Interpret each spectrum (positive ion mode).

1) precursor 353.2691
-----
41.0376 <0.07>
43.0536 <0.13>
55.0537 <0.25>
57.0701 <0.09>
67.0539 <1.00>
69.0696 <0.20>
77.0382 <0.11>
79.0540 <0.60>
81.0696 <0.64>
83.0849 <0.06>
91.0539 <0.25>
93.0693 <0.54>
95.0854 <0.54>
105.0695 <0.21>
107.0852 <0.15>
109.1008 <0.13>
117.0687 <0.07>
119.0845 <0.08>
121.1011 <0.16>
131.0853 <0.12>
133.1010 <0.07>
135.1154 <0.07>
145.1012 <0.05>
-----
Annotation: Composition C21H37O4+; not identified further. Likely class: Fatty Acyls. It comes off at 2.4 min.
Annotated peaks: 41.0376 = C3H5+ | 43.0536 = C3H7+ | 55.0537 = C4H7+ | 57.0701 = C4H9+ | 67.0539 = C5H7+ | 69.0696 = C5H9+ | 77.0382 = C6H5+ | 79.0540 = C6H7+ | 81.0696 = C6H9+ | 83.0849 = C6H11+ | 91.0539 = C7H7+ | 93.0693 = C7H9+ | 95.0854 = C7H11+ | 105.0695 = C8H9+ | 107.0852 = C8H11+ | 109.1008 = C8H13+ | 117.0687 = C9H9+ | 119.0845 = C9H11+ | 121.1011 = C9H13+ | 131.0853 = C10H11+ | 133.1010 = C10H13+ | 135.1154 = C10H15+ | 145.1012 = C11H13+

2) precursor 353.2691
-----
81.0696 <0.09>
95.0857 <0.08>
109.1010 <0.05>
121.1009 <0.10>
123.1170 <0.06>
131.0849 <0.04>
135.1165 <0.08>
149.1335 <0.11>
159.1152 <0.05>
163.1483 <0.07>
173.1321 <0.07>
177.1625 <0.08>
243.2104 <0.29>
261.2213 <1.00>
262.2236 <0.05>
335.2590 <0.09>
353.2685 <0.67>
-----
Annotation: Composition C21H37O4+; not identified further. It comes off at 2.4 min.
Annotated peaks: 81.0696 = C6H9+ | 95.0857 = C7H11+ | 109.1010 = C8H13+ | 121.1009 = C9H13+ | 123.1170 = C9H15+ | 131.0849 = C10H11+ | 135.1165 = C10H15+ | 159.1152 = C12H15+ (C9H22O4 lost) | 163.1483 = C12H19+ (C9H18O4 lost) | 173.1321 = C13H17+ (C8H20O4 lost) | 177.1625 = C13H21+ (C8H16O4 lost) | 243.2104 = C18H27+ (C3H10O4 lost) | 261.2213 = C18H29O+ (C3H8O3 lost) | 335.2590 = C21H35O3+ (H2O lost) | 353.2685 = C21H37O4+ precursor

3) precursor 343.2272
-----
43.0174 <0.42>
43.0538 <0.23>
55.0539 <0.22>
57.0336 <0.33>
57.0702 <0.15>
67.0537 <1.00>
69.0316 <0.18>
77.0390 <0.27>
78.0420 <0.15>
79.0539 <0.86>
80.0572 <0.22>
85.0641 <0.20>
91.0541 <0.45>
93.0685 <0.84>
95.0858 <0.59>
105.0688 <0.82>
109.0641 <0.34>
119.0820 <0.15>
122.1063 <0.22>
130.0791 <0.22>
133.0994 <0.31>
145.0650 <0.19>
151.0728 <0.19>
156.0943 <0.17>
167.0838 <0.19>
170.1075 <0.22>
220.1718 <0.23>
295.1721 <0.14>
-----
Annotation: Composition C22H31O3+; not identified further. It comes off at 2.5 min.
Chance of each structure for C22H30O3 [M+H]+: 6alpha-Methylpregn-4-ene-3,11,20-trione, CC(=O)C1CCC2C3CC(C)C4=CC(=O)CCC4(C)C3C(=O)CC12C: 0.24 | CCC(=O)C1CCC2C3CCC4=CC(=O)CCC4(C)C3C(=O)CC12C: 0.12 | CC(=O)C1CCC2C3CC(C)C4=CC(=O)CC(=O)C4(C)C3CCC12C: 0.07 | 2alpha-Methylpregn-4-ene-3,11,20-trione, CC(=O)C1CCC2C3CCC4=CC(=O)C(C)CC4(C)C3C(=O)CC12C: 0.04 | CC(=O)C1C(C)CC2C3CCC4=CC(=O)CCC4(C)C34OC4CC21C (in silico): 0.03 | something else: 0.50
Annotated peaks: 43.0174 = C2H3O+ | 43.0538 = C3H7+ | 55.0539 = C4H7+ | 57.0336 = C3H5O+ | 57.0702 = C4H9+ | 67.0537 = C5H7+ | 77.0390 = C6H5+ | 79.0539 = C6H7+ | 85.0641 = C5H9O+ | 91.0541 = C7H7+ | 93.0685 = C7H9+ | 95.0858 = C7H11+ | 105.0688 = C8H9+ | 109.0641 = C7H9O+ | 145.0650 = C10H9O+ (C12H22O2 lost) | 170.1075 = C13H14+•

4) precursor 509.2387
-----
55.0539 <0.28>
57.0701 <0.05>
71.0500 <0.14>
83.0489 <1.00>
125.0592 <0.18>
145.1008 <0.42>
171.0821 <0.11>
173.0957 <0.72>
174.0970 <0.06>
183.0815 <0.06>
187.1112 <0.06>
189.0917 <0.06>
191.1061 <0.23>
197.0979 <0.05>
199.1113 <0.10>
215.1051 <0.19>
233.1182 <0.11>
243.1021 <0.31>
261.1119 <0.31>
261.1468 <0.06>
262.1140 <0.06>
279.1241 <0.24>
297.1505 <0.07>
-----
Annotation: Formula C26H36O10, ion [M+H]+. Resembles Nortrilobolide (CC=C(C)C(=O)OC1CC2C(=C1C)C1OC(=O)C(C)(O)C1(O)C(OC(=O)CCC)CC2(C)OC(C)=O) but not peak for peak; possibly an isomer. It comes off at 2.6 min.
Annotated peaks: 83.0489 = C5H7O+ | 125.0592 = C7H9O2+ | 145.1008 = C11H13+ | 173.0957 = C12H13O+ | 187.1112 = C13H15O+ | 189.0917 = C12H13O2+ | 191.1061 = C12H15O2+ | 199.1113 = C14H15O+ | 215.1051 = C14H15O2+ | 233.1182 = C14H17O3+ | 243.1021 = C15H15O3+ | 261.1119 = C15H17O4+

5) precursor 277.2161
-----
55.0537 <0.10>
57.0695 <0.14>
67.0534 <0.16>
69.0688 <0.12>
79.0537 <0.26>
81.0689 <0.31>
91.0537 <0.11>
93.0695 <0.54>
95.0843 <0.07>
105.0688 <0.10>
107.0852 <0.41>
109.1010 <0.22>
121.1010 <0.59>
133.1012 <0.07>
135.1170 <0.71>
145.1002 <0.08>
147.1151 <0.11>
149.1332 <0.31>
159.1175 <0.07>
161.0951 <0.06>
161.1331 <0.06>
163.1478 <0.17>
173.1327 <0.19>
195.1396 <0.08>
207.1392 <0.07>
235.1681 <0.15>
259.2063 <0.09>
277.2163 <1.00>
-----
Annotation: C18H30O3, seen as [M+H-H2O]+: FA 18:3;O. The places of the oxygens and of any double bond are not determined. It comes off at 2.6 min.
Annotated peaks: 55.0537 = C4H7+ | 57.0695 = C4H9+ | 67.0534 = C5H7+ | 69.0688 = C5H9+ | 79.0537 = C6H7+ (C12H22O2 lost) | 81.0689 = C6H9+ (C12H20O2 lost) | 91.0537 = C7H7+ (C11H22O2 lost) | 93.0695 = C7H9+ (C11H20O2 lost) | 95.0843 = C7H11+ (C11H18O2 lost) | 105.0688 = C8H9+ (C10H20O2 lost) | 107.0852 = C8H11+ (C10H18O2 lost) | 109.1010 = C8H13+ (C10H16O2 lost) | 121.1010 = C9H13+ (C9H16O2 lost) | 133.1012 = C10H13+ (C8H16O2 lost) | 135.1170 = C10H15+ (C8H14O2 lost) | 145.1002 = C11H13+ (C7H16O2 lost) | 149.1332 = C11H17+ (C7H12O2 lost) | 159.1175 = C12H15+ (C6H14O2 lost) | 161.1331 = C12H17+ (C6H12O2 lost) | 163.1478 = C12H19+ (C6H10O2 lost) | 173.1327 = C13H17+ (C5H12O2 lost) | 235.1681 = C15H23O2+ (C3H6 lost) | 277.2163 = C18H29O2+ precursor

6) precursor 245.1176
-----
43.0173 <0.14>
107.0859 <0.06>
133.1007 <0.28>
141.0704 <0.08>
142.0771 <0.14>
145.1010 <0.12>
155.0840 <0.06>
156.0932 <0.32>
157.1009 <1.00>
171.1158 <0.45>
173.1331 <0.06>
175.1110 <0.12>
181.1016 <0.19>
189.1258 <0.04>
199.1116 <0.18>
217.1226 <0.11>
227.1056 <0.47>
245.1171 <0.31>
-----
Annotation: Composition C15H17O3+; not identified further. It comes off at 2.7 min.
Annotated peaks: 43.0173 = C2H3O+ | 107.0859 = C8H11+ (C7H6O3 lost) | 133.1007 = C10H13+ (C5H4O3 lost) | 141.0704 = C11H9+ (C4H8O3 lost) | 142.0771 = C11H10+• | 145.1010 = C11H13+ (C4H4O3 lost) | 155.0840 = C12H11+ (C3H6O3 lost) | 156.0932 = C12H12+• | 157.1009 = C12H13+ (C3H4O3 lost) | 171.1158 = C13H15+ (C2H2O3 lost) | 173.1331 = C13H17+ (C2O3 lost) | 175.1110 = C12H15O+ (C3H2O2 lost) | 181.1016 = C14H13+ (CH2O2 + H2O lost) | 189.1258 = C13H17O+ (C2O2 lost) | 199.1116 = C14H15O+ (CH2O2 lost) | 217.1226 = C14H17O2+ (CO lost) | 227.1056 = C15H15O2+ (H2O lost) | 245.1171 = C15H17O3+ precursor

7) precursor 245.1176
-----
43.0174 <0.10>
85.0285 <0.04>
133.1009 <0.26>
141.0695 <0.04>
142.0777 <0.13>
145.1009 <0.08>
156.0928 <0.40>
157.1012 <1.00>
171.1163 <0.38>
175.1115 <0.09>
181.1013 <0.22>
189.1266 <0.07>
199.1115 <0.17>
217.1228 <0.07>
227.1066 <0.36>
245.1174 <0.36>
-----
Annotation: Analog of 3-hydroxy-3,5a,9-trimethyl-3a,4,5,9b-tetrahydrobenzo[g][1]benzofuran-2,8-dione (CC1=C2C3OC(=O)C(C)(O)C3CCC2(C)C=CC1=O); mass difference -18.0106, -H2O. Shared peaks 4, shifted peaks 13. That gives C15H17O3+. The formula is firmer than the structure. It comes off at 2.8 min.
Annotated peaks: 141.0695 = C11H9+ (C4H8O3 lost) | 142.0777 = C11H10+• | 145.1009 = C11H13+ (C4H4O3 lost) | 156.0928 = C12H12+• | 157.1012 = C12H13+ (C3H4O3 lost) | 171.1163 = C13H15+ (C2H2O3 lost) | 175.1115 = C12H15O+ (C3H2O2 lost) | 181.1013 = C14H13+ (CH2O2 + H2O lost) | 189.1266 = C13H17O+ (C2O2 lost) | 199.1115 = C14H15O+ (CH2O2 lost) | 217.1228 = C14H17O2+ (CO lost) | 227.1066 = C15H15O2+ (H2O lost) | 245.1174 = C15H17O3+ precursor

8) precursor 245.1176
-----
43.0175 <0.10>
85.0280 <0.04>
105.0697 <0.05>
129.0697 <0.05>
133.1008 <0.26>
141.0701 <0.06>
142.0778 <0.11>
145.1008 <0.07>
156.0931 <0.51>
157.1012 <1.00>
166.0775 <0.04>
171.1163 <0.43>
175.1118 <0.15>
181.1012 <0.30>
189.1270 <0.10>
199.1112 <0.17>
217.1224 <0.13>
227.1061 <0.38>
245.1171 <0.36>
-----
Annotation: Composition C15H17O3+; not identified further. It comes off at 2.8 min.
Annotated peaks: 43.0175 = C2H3O+ | 85.0280 = C4H5O2+ (C11H12O lost) | 105.0697 = C8H9+ (C7H8O3 lost) | 129.0697 = C10H9+ (C5H8O3 lost) | 133.1008 = C10H13+ (C5H4O3 lost) | 141.0701 = C11H9+ (C4H8O3 lost) | 142.0778 = C11H10+• | 145.1008 = C11H13+ (C4H4O3 lost) | 156.0931 = C12H12+• | 157.1012 = C12H13+ (C3H4O3 lost) | 171.1163 = C13H15+ (C2H2O3 lost) | 175.1118 = C12H15O+ (C3H2O2 lost) | 181.1012 = C14H13+ (CH2O2 + H2O lost) | 189.1270 = C13H17O+ (C2O2 lost) | 199.1112 = C14H15O+ (CH2O2 lost) | 217.1224 = C14H17O2+ (CO lost) | 227.1061 = C15H15O2+ (H2O lost) | 245.1171 = C15H17O3+ precursor

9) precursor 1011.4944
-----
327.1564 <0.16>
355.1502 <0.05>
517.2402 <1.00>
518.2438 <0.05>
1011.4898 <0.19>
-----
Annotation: Unassigned. It comes off at 2.8 min.

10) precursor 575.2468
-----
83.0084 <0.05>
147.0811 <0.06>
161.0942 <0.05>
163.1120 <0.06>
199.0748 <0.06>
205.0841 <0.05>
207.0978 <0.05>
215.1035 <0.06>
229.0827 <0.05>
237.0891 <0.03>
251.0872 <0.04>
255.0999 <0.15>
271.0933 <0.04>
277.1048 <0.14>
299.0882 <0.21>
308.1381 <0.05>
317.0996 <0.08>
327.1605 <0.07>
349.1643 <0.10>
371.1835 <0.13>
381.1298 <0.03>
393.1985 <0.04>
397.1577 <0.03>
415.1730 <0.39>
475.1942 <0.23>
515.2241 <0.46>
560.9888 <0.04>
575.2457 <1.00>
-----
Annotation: Likely formula C28H40O11 ([M+Na]+, ion C28H40NaO11+). Likely class: Carboxylic acids and derivatives. It comes off at 2.8 min.
Chance of each structure for C28H40O11 [M+Na]+: CC=C(C)C(=O)OC1C(C)=C2C(C1OC(=O)CCCCC)C(C)(OC(C)=O)CC(O)C1(O)C2OC(=O)C1(C)O: 0.38 | something else: 0.62
Annotated peaks: 147.0811 = C10H11O+ | 161.0942 = C9H14NaO+ | 163.1120 = C11H15O+ | 199.0748 = C13H11O2+ | 207.0978 = C10H16NaO3+ | 215.1035 = C12H16NaO2+ | 229.0827 = C12H14NaO3+ | 251.0872 = C11H16NaO5+ | 271.0933 = C14H16NaO4+ | 299.0882 = C15H16NaO5+ | 327.1605 = C20H23O4+ | 349.1643 = C19H25O6+ | 381.1298 = C20H22NaO6+ (C8H18O5 lost) | 515.2241 = C26H36NaO9+ (C2H4O2 lost) | 575.2457 = C28H40NaO11+ precursor

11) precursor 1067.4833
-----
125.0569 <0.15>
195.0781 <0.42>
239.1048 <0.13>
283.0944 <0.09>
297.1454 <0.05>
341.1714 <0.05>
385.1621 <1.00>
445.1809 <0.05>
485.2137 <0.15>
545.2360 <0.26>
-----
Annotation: Likely formula C27H38O10 ([2M+Na]+, ion C54H76NaO20+). This ion alone may not settle the call. It comes off at 2.8 min.
Annotated peaks: 125.0569 = C5H10NaO2+ | 195.0781 = C12H12NaO+

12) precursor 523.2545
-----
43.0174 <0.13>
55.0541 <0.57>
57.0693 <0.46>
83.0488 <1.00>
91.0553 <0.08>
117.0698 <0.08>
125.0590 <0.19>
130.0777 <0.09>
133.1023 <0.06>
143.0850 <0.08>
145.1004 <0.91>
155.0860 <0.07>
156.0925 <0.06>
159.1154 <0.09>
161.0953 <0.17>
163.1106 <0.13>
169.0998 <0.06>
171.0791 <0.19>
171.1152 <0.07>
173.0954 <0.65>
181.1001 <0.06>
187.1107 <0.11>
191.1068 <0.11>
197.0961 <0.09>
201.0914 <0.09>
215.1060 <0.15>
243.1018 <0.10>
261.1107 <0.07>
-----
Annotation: Composition C27H39O10+; not identified further. It comes off at 2.8 min.
Annotated peaks: 43.0174 = C2H3O+ | 55.0541 = C4H7+ | 57.0693 = C4H9+ | 83.0488 = C5H7O+ | 117.0698 = C9H9+ | 125.0590 = C7H9O2+ | 143.0850 = C11H11+ | 145.1004 = C11H13+ | 155.0860 = C12H11+ | 159.1154 = C12H15+ | 161.0953 = C11H13O+ | 163.1106 = C11H15O+ | 169.0998 = C13H13+ | 171.0791 = C12H11O+ | 171.1152 = C13H15+ | 173.0954 = C12H13O+ | 181.1001 = C14H13+ | 187.1107 = C13H15O+ | 191.1068 = C12H15O2+ | 197.0961 = C14H13O+ | 201.0914 = C13H13O2+ | 215.1060 = C14H15O2+ | 243.1018 = C15H15O3+ | 261.1107 = C15H17O4+

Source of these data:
Species: Thapsia garganica
Preparation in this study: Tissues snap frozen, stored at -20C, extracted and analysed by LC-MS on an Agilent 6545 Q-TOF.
Project: Thapsia Chemical Defense
